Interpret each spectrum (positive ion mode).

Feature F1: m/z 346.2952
+++, >30% | 76.0394 [C2H6NO2+]; 95.0853 [C7H11+]; 118.0498 [C4H8NO3+]; 328.2837 [C19H38NO3+]; 123.1166 [C9H15+]; 81.0701 [C6H9+]; 296.2585 [C18H34NO2+]; 83.0859 [C6H11+]; 109.1010 [C8H13+]; 310.3607; 339.7651
++, 5-30% | 66.0008
ID: Likely formula C19H39NO4 ([M+H]+, ion C19H40NO4+). Eluted at 219 s. Energy setting: 30.

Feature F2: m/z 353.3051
+++, >30% | 69.0698 [C5H9+]; 123.1171 [C9H15+]; 83.0857 [C6H11+]; 353.3041 [C22H41O3+ (precursor)]; 109.1009 [C8H13+]; 111.1167 [C8H15+]; 95.0854 [C7H11+]; 151.1475 [C11H19+]; 97.1007 [C7H13+]; 137.1324 [C10H17+]; 57.0696 [C4H9+]; 149.1322 [C11H17+]; 121.1017 [C9H13+]; 81.0697 [C6H9+]
++, 5-30% | 343.0806; 218.8039; 236.7665
ID: Composition C22H41O3+; not identified further. Eluted at 220 s. Energy setting: 30.
Ranked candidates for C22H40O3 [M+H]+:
CC(=O)OCCC(C)CCC1(C)C(C)CCC2(C)C1CCCC2(C)O: 0.36
CC(=O)OCCC(C)CCC1C(C)(O)CCC2C(C)(C)CCCC21C: 0.08
something else: 0.56

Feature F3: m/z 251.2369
+++, >30% | 111.1169 [C8H15+]; 181.1584 [C12H21O+]; 69.0698 [C5H9+]; 251.2379 [C17H31O+ (precursor)]
++, 5-30% | 137.1327 [C10H17+]; 123.1167 [C9H15+]; 125.0957 [C8H13O+]; 97.1010 [C7H13+]; 122.1079; 177.1607; 165.1619
ID: Composition C17H31O+; not identified further. Eluted at 225 s. Energy setting: 30.

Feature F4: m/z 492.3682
+++, >30% | 303.2320 [C20H31O2+]; 95.0853 [C7H11+]
++, 5-30% | 207.2106 [C15H27+]; 363.1701; 257.2266 [C19H29+]; 109.1011 [C8H13+]; 191.1071 [C12H15O2+]; 321.2412 [C20H33O3+]; 99.0437 [C5H7O2+]
+, <5% | 123.1174 [C9H15+]; 111.1171 [C8H15+]; 149.1330 [C11H17+]; 169.0852; 312.1072
ID: Ion formula probably C29H50NO5+. Eluted at 225 s. Energy setting: 30.

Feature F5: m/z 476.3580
+++, >30% | 381.2998 [C23H41O4+]; 117.0544 [C5H9O3+]; 339.2896 [C21H39O3+]
++, 5-30% | 265.2519 [C18H33O+]; 382.3044; 102.1279; 159.0647 [C7H11O4+]
+, <5% | 57.0336 [C3H5O+]; 88.1121; 95.0852 [C7H11+]; 109.1005; 123.1169; 164.8934; 59.0605; 135.1169; 83.0854; 121.1010; 118.0963
ID: Likely formula C25H46O7 ([M+NH4]+, ion C25H50NO7+). Eluted at 226 s. Energy setting: 30.
Ranked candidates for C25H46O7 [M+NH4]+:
CCCCCCCCCCCCCCCC(CC(=O)OC(CO)COC(C)=O)OC(C)=O: 0.09
something else: 0.91

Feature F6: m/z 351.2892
+++, >30% | 123.1167 [C9H15+]; 111.1163 [C8H15+]; 109.1011 [C8H13+]; 251.2367 [C17H31O+]; 137.1318 [C10H17+]; 181.1591 [C12H21O+]; 97.1010 [C7H13+]; 139.1116 [C9H15O+]; 69.0699 [C5H9+]; 95.0851 [C7H11+]; 163.1484 [C12H19+]; 233.2256 [C17H29+]
ID: Composition C22H39O3+; not identified further. Eluted at 226 s. Energy setting: 30.

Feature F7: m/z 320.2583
+++, >30% | 320.2584 [C20H34NO2+ (precursor)]; 302.2476 [C20H32NO+]; 303.2311 [C20H31O2+]
++, 5-30% | 95.0854 [C7H11+]; 207.2116
+, <5% | 109.1014 [C8H13+]; 94.9084; 53.0105; 234.1473; 99.0437 [C5H7O2+]; 55.9670
ID: Composition C20H34NO2+; not identified further. Eluted at 227 s. Energy setting: 30.

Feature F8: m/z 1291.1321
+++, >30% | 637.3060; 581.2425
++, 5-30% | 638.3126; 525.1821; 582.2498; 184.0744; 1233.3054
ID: Not annotated. Eluted at 227 s. Energy setting: 30.

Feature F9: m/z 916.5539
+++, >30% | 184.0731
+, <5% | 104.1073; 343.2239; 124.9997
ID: No annotation. Eluted at 229 s. Energy setting: 30.

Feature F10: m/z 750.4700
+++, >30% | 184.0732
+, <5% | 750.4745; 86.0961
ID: No annotation. Eluted at 229 s. Energy setting: 30.

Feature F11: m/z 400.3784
+++, >30% | 311.2944 [C20H39O2+]; 400.3781 [C24H50NO3+ (precursor)]
++, 5-30% | 312.2992
ID: Ion formula probably C24H50NO3+. Eluted at 229 s. Energy setting: 30.
Ranked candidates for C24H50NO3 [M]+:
2-hydroxyethyl-dimethyl-(2-octadecanoyloxyethyl)azanium, CCCCCCCCCCCCCCCCCC(=O)OCC[N+](C)(C)CCO: 0.10
something else: 0.90

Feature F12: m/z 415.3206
+++, >30% | 415.3214 [C27H43O3+ (precursor)]; 397.3100 [C27H41O2+]; 119.0853 [C9H11+]; 303.2328; 95.0855 [C7H11+]
++, 5-30% | 379.2994 [C27H39O+]; 109.1011 [C8H13+]; 207.2107 [C15H27+]; 59.0603; 191.1071 [C12H15O2+]; 205.1975; 102.1274; 172.0913
ID: Composition C27H43O3+; not identified further. Likely class: Steroids and steroid derivatives. Eluted at 230 s. Energy setting: 30.
Ranked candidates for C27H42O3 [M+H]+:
7-Nor-Ergosterolide, C=C(CCC(C)C1CCC2C3=C(CCC21C)C1(C)CCC(O)CC1C(=O)O3)C(C)C: 0.28
CC(C)CCCC(C)C1CCC2C3C(=O)C(=O)C4=CC(O)CCC4(C)C3CCC12C: 0.06
CC(C)=CCCC(C)C1CCC2C1(C)CCC1C23C=CC2(CC(O)CCC12C)OO3: 0.05
CC(C)CCCC(C)C1CCC2C3C(=O)C=C4CC(O)CCC4(C)C3C(=O)CC12C (in silico): 0.03
something else: 0.58

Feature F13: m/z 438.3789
+++, >30% | 89.0595; 133.0856; 239.1483 [C10H23O6+]; 88.1119
++, 5-30% | 184.0727; 120.1127; 97.0651 [C6H9O+]; 87.8698; 113.9332
ID: Composition C23H52NO6+; not identified further. Likely class: Organooxygen compounds. Eluted at 230 s. Energy setting: 30.

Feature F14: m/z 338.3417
+++, >30% | 338.3396 [C22H44NO+ (precursor)]; 69.0700 [C5H9+]; 83.0855 [C6H11+]
++, 5-30% | 109.1013 [C8H13+]; 95.0854 [C7H11+]; 97.0648 [C6H9O+]; 57.0696 [C4H9+]; 97.1012 [C7H13+]; 85.0427
ID: Composition C22H44NO+; not identified further. Eluted at 231 s. Energy setting: 30.

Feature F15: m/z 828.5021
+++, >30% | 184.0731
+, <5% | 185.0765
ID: Not annotated. Eluted at 232 s. Energy setting: 30.

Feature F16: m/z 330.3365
+++, >30% | 312.3261 [C20H42NO+]; 330.3374 [C20H44NO2+ (precursor)]
++, 5-30% | 62.0278; 59.0606
ID: Composition C20H44NO2+; not identified further. Eluted at 233 s. Energy setting: 30.

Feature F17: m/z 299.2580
+++, >30% | 299.2592 [C18H35O3+ (precursor)]; 57.0699 [C4H9+]; 109.1013 [C8H13+]; 193.0564
ID: Composition C18H35O3+; not identified further. Eluted at 233 s. Energy setting: 30.
Ranked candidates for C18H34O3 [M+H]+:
5-Ketostearic acid, CCCCCCCCCCCCCC(=O)CCCC(=O)O: 0.09
methyl 10-oxoheptadecanoate, CCCCCCCC(=O)CCCCCCCCC(=O)OC: 0.06
something else: 0.85

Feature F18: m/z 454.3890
+++, >30% | 454.3885 [C27H52NO4+ (precursor)]; 85.0283 [C4H5O2+]
++, 5-30% | 60.0807 [C3H10N+]; 395.3180
+, <5% | 110.0960 [C7H12N+]; 144.1019 [C7H14NO2+]; 184.0720; 81.0692 [C6H9+]; 59.0604; 83.0851 [C6H11+]; 83.9936; 160.9629
ID: Composition C27H52NO4+; not identified further. Eluted at 233 s. Energy setting: 30.

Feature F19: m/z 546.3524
+++, >30% | 487.2794 [C23H45NaO7P+]; 104.1067 [C5H14NO+]
++, 5-30% | 146.9821 [C2H5NaO4P+]; 546.3511 [C26H54NNaO7P+ (precursor)]; 341.3070; 86.0964 [C5H12N+]; 488.2801; 88.1120
+, <5% | 432.3796; 487.3689; 144.1024
ID: Lipid LPC 18:0 (C26H54NO7P, [M+Na]+), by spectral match. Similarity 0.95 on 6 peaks. Eluted at 239 s. Energy setting: 30.

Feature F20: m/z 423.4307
+++, >30% | 423.4304 [C27H55N2O+ (precursor)]; 123.1164 [C9H15+]; 84.0804 [C5H10N+]; 58.0650 [C3H8N+]
++, 5-30% | 350.3409 [C23H44NO+]; 109.1014 [C8H13+]; 406.4046 [C27H52NO+]; 405.3766; 133.0854; 204.8915; 110.1261; 259.9821; 59.0604 [C2H7N2+]; 291.1458; 69.0698 [C5H9+]; 187.1021; 81.8892
ID: Ion formula probably C27H55N2O+. Eluted at 240 s. Energy setting: 30.
Ranked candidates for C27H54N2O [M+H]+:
N-(2,2,6,6-tetramethylpiperidin-4-yl)octadecanamide, CCCCCCCCCCCCCCCCCC(=O)NC1CC(C)(C)NC(C)(C)C1: 0.40
something else: 0.60

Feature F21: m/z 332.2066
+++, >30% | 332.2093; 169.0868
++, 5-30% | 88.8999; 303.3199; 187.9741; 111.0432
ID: No confident match or formula. Eluted at 241 s. Energy setting: 30.

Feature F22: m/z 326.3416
+++, >30% | 326.3418 [C21H44NO+ (precursor)]; 284.2946 [C18H38NO+]
++, 5-30% | 62.0600 [C2H8NO+]
+, <5% | 95.0851 [C7H11+]; 109.1010 [C8H13+]; 309.2794; 285.2964; 308.3329; 83.0854; 266.2837; 284.3358; 308.2922
ID: Likely formula C21H43NO ([M+H]+, ion C21H44NO+). Eluted at 242 s. Energy setting: 30.
Ranked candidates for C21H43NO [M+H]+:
N-propan-2-yloctadecanamide, CCCCCCCCCCCCCCCCCC(=O)NC(C)C: 0.21
something else: 0.79

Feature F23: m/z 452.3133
+++, >30% | 280.2996 [C19H38N+]; 298.3102 [C19H40NO+]
++, 5-30% | 452.3138 [C22H47NO6P+ (precursor)]; 434.3024 [C22H45NO5P+]; 89.0596; 378.2785; 133.0860; 239.1492; 155.0107 [C3H8O5P+]; 281.3038
+, <5% | 300.7648; 221.1092; 68.9892; 159.9401; 106.9332
ID: [M+H]+ of LPE O-17:1, C22H46NO6P. Eluted at 242 s. Energy setting: 30.

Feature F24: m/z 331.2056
+++, >30% | 331.2056 [C24H27O+ (precursor)]
++, 5-30% | 119.0852 [C9H11+]; 313.1945 [C24H25+]; 298.1714 [C23H22+•]; 145.1010 [C11H13+]; 197.1327 [C15H17+]
+, <5% | 225.1271 [C16H17O+]; 207.1181; 183.1156 [C14H15+]; 157.1008 [C12H13+]; 271.1506; 133.0647 [C9H9O+]; 76.9029; 297.9772
ID: Composition C24H27O+; not identified further. Eluted at 243 s. Energy setting: 30.

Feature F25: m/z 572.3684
+++, >30% | 513.2947 [C25H47NaO7P+]; 104.1069 [C5H14NO+]
++, 5-30% | 146.9825; 90.1245; 330.0035; 87.9064; 120.0539
ID: Likely formula C28H56NO7P ([M+Na]+, ion C28H56NNaO7P+). Eluted at 244 s. Energy setting: 30.

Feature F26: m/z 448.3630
+++, >30% | 339.2893 [C21H39O3+]
++, 5-30% | 75.0441 [C3H7O2+]; 265.2518; 88.1120; 413.3268; 131.0703 [C6H11O3+]; 95.0854 [C7H11+]; 121.1007 [C9H13+]; 69.0697 [C5H9+]; 339.2401; 57.0334 [C3H5O+]; 81.0696 [C6H9+]; 109.1012 [C8H13+]; 97.0645 [C6H9O+]; 123.0804 [C8H11O+]; 135.1169 [C10H15+]; 112.9487; 203.8912
ID: Composition C24H50NO6+; not identified further. Eluted at 245 s. Energy setting: 30.

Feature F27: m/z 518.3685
+++, >30% | 159.0650 [C7H11O4+]; 381.2996 [C23H41O4+]
++, 5-30% | 265.2520 [C18H33O+]
+, <5% | 382.3036; 117.0541
ID: Composition C27H52NO8+; not identified further. Eluted at 248 s. Energy setting: 30.

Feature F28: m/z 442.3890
+++, >30% | 442.3886 [C26H52NO4+ (precursor)]; 85.0283 [C4H5O2+]
++, 5-30% | 383.3139 [C23H43O4+]; 368.7803; 88.1119 [C5H14N+]; 109.1015 [C8H13+]; 60.0807 [C3H10N+]
+, <5% | 291.9810
ID: CAR 19:0, C26H51NO4, [M+H]+; acylcarnitine by its class-specific fragments. Eluted at 248 s. Energy setting: 30.

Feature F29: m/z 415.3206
+++, >30% | 119.0854 [C9H11+]; 397.3086 [C27H41O2+]
++, 5-30% | 189.0911 [C12H13O2+]; 59.0605; 97.0639 [C6H9O+]; 78.9270
ID: Composition C27H43O3+; not identified further. Eluted at 257 s. Energy setting: 30.

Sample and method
Sample origin: Caenorhabditis elegans
Acquired on: Thermo Orbitrap ID-X Tribrid
Sample metadata: genotype: wild type; time: day 1 adult; medium: NGM plates with OP50, 51 mM NaCl; method: positive mode lipidomics, C18; material: whole worms (day 1 adults); sample source: C.Elegans tissue
Dataset: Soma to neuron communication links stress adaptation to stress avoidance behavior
